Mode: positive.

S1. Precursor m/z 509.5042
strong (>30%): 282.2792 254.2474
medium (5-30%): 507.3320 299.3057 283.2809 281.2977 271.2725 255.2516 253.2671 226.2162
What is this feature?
C32H65N2O2+; most likely C32H64N2O2 as [M+H]+. No structure assigned. Likely class: Fatty Acyls. It comes off at 670 s.
Candidates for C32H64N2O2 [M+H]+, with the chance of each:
N-[2-(tetradecanoylamino)ethyl]hexadecanamide, CCCCCCCCCCCCCCCC(=O)NCCNC(=O)CCCCCCCCCCCCC (0.50)
other (0.50)

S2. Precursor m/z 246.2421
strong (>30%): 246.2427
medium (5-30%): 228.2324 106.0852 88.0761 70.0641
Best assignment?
Ion formula C14H32NO2+; adduct and structure open. It comes off at 303 s.

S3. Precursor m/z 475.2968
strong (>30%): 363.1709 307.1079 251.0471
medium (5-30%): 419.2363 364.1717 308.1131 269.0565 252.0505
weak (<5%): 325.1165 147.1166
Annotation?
C28H44O4P+; most likely C28H43O4P as [M+H]+. No structure assigned. It comes off at 505 s.
Candidates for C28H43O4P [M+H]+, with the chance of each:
bis(2,4-ditert-butylphenyl) hydrogen phosphate, CC(C)(C)c1ccc(OP(=O)(O)Oc2ccc(C(C)(C)C)cc2C(C)(C)C)c(C(C)(C)C)c1 (0.30)
bis(2,6-ditert-butylphenyl) hydrogen phosphate, CC(C)(C)c1cccc(C(C)(C)C)c1OP(=O)(O)Oc1c(C(C)(C)C)cccc1C(C)(C)C (0.07)
CC(C)(C)CC(C)(C)c1ccc(OP(=O)(O)Oc2ccc(C(C)(C)CC(C)(C)C)cc2)cc1 (0.04)
bis(3,5-ditert-butylphenyl) hydrogen phosphate, CC(C)(C)c1cc(OP(=O)(O)Oc2cc(C(C)(C)C)cc(C(C)(C)C)c2)cc(C(C)(C)C)c1 (0.03)
other (0.56)

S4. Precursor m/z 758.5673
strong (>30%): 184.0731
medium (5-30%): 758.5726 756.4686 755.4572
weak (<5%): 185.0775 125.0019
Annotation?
Fragments are those of a phosphatidylcholine. Mass fits PC 34:2, C42H80NO8P, as [M+H]+. Only the total of carbons and double bonds is known. It comes off at 482 s.

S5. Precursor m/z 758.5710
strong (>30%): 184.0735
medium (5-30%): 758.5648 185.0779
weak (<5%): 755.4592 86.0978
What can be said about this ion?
PC 34:2, C42H80NO8P, [M+H]+; phosphatidylcholine by its class-specific fragments. Sum composition; the individual chains are not resolved. It comes off at 594 s.

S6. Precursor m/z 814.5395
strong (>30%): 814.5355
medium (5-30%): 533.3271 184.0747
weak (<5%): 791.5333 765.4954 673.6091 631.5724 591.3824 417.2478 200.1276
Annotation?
Assigned ions: 591.3824 C34H56O6P+, 200.1276 C10H18NO3+, 184.0747 C12H10NO+. Formula only (level 4): ion C47H77NO8P+; adduct uncertain. It comes off at 638 s.

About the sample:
Instrument: maXis
Study design: Global FoodOmics survey of metabolites in many fruits and vegetables, extracted with ethanol. Each run is a different food item, with no experimental treatment groups, plus blanks and a standard mix.
Sample: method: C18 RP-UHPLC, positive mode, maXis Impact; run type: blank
Dataset: GFOP - Food - Plate12 fruit vegetable
Keywords: Global FoodOmics, food, fruit, vegetable, GFOP, metabolome
MassIVE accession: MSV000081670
